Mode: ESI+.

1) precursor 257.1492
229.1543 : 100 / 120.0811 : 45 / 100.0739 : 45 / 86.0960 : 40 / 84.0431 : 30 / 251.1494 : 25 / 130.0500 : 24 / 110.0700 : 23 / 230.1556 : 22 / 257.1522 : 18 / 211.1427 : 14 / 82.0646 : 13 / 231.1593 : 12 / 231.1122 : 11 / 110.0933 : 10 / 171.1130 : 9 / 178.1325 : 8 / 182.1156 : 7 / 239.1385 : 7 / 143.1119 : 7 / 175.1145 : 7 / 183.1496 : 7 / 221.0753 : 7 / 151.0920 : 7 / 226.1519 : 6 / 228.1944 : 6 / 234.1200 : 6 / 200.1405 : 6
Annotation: Best ion formula, uncertain: C12H21N2O4+. It comes off at 68 s.
Assigned peaks: 82.0646 = C5H8N+ (C7H13NO4 lost); 84.0431 = C4H6NO+ (C8H15NO3 lost); 86.0960 = C5H12N+ (C7H9NO4 lost); 100.0739 = C5H10NO+ (C7H11NO3 lost); 120.0811 = C8H10N+ (C4H11NO4 lost); 130.0500 = C5H8NO3+ (C7H13NO lost); 171.1130 = C8H15N2O2+ (C4H6O2 lost); 182.1156 = C10H16NO2+ (C2H5NO2 lost); 183.1496 = C10H19N2O+ (C2H2O3 lost); 211.1427 = C11H19N2O2+ (CH2O2 lost); 229.1543 = C11H21N2O3+ (CO lost); 239.1385 = C12H19N2O3+ (H2O lost)

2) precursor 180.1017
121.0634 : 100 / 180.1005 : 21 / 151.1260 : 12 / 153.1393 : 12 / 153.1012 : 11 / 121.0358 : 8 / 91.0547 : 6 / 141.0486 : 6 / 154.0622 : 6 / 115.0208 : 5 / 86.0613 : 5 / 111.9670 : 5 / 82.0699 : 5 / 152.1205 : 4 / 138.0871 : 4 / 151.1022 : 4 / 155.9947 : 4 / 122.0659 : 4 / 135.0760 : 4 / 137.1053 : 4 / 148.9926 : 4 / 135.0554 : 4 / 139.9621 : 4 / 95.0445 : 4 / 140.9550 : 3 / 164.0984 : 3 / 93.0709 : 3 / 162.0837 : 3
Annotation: Ion formula C10H14NO2+; adduct and structure open. It comes off at 103 s.
Assigned peaks: 86.0613 = C4H8NO+ (C6H6O lost); 91.0547 = C7H7+ (C3H7NO2 lost); 121.0634 = C8H9O+ (C2H5NO lost); 180.1005 = precursor

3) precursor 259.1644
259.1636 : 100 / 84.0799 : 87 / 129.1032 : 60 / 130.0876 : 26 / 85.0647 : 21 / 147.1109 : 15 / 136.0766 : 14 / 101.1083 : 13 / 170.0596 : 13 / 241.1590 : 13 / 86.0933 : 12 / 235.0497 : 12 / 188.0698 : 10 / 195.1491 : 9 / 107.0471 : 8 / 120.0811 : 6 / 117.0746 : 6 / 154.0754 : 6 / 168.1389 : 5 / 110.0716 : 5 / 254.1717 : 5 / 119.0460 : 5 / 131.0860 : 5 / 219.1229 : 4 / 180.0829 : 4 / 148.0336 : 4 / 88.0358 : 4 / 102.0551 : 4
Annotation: C12H23N2O4+; most likely C12H22N2O4 as [M+H]+. No structure assigned. It comes off at 115 s.
Assigned peaks: 84.0799 = C5H10N+ (C7H13NO4 lost); 85.0647 = C5H9O+ (C7H14N2O3 lost); 101.1083 = C5H13N2+ (C7H10O4 lost); 102.0551 = C4H8NO2+ (C8H15NO2 lost); 119.0460 = C3H7N2O3+ (C9H16O lost); 120.0811 = C8H10N+ (C4H13NO4 lost); 129.1032 = C6H13N2O+ (C6H10O3 lost); 130.0876 = C6H12NO2+ (C6H11NO2 lost); 131.0860 = C10H11+ (C2H12N2O4 lost); 136.0766 = C8H10NO+ (C4H13NO3 lost); 147.1109 = C6H15N2O2+ (C6H8O2 lost); 168.1389 = C10H18NO+ (C2H5NO3 lost); 195.1491 = C11H19N2O+ (CH2O2 + H2O lost); 259.1636 = precursor

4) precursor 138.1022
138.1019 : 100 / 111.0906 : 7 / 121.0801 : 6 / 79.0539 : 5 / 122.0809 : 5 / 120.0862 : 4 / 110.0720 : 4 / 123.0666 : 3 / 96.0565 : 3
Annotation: C7H12N3+; most likely C7H11N3 as [M+H]+. No structure assigned. It comes off at 566 s.
Assigned peaks: 79.0539 = C6H7+ (CH5N3 lost); 96.0565 = C4H6N3+ (C3H6 lost); 110.0720 = C5H8N3+ (C2H4 lost); 111.0906 = C6H11N2+ (HCN lost); 138.1019 = precursor
Candidates for C7H11N3 [M+H]+, with the chance of each: 46% 2,4,6-triaminotoluene, Cc1c(N)cc(N)cc1N; 3% 4,5,6,7-tetrahydroindazol-2-amine, Nn1cc2c(n1)CCCC2; 51% something else

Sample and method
Organism listed for the study: Escherichia coli
Acquired on: maXis 4G
Extract: solid-phase extraction, methanol eluate
Material: culture supernatant
Medium: tryptic soy broth
Study: AMG Bloom Attack
Tags: bacteria, cultures, bloom
Accession: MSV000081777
